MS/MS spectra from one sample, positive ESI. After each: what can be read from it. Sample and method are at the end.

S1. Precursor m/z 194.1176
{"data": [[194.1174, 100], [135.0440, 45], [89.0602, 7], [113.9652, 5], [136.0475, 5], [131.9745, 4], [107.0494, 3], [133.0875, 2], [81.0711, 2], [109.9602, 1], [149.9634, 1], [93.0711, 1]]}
Composition C11H16NO2+; not identified further. Retention time: 3.2 min.
Peaks:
107.0494 C7H7O+
135.0440 C8H7O2+
194.1174 C11H16NO2+ precursor

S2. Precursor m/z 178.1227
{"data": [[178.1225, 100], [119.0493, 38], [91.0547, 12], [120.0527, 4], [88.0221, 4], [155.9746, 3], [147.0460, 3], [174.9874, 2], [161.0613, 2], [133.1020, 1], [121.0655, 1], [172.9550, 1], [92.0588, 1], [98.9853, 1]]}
Composition C11H16NO+; not identified further. Retention time: 3.3 min.
Peaks:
91.0547 C7H7+
119.0493 C8H7O+
178.1225 C11H16NO+ precursor

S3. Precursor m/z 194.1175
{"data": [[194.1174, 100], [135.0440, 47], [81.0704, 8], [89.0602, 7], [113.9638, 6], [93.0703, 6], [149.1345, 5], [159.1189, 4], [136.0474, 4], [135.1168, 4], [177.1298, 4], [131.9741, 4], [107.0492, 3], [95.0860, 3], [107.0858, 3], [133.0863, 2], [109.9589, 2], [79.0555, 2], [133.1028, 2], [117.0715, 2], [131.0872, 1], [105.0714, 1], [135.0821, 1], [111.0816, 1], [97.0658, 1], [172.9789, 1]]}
Composition C11H16NO2+; not identified further. Retention time: 3.3 min.
Peaks:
81.0704 C6H9+
93.0703 C7H9+
95.0860 C7H11+
107.0492 C7H7O+
107.0858 C8H11+
135.0440 C8H7O2+
135.1168 C10H15+
194.1174 C11H16NO2+ precursor

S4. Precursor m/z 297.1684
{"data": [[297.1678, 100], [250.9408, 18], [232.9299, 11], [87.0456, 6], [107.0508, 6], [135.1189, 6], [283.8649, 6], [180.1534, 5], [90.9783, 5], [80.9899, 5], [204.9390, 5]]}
No confident match or formula. Retention time: 3.3 min.

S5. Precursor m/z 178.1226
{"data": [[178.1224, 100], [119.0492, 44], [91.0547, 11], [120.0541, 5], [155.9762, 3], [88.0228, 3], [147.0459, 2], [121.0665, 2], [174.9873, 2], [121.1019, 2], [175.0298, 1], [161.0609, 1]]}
Composition C11H16NO+; not identified further. Retention time: 3.2 min.
Peaks:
91.0547 C7H7+
119.0492 C8H7O+
178.1224 C11H16NO+ precursor

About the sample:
Source given for the study: drinking fountain
MS platform: Q Exactive
Preparation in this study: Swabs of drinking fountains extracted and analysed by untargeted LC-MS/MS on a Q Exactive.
Setting: public drinking fountain
Material: drinking fountain swab
Data set: Wide MS Course Human Habitat Group 5
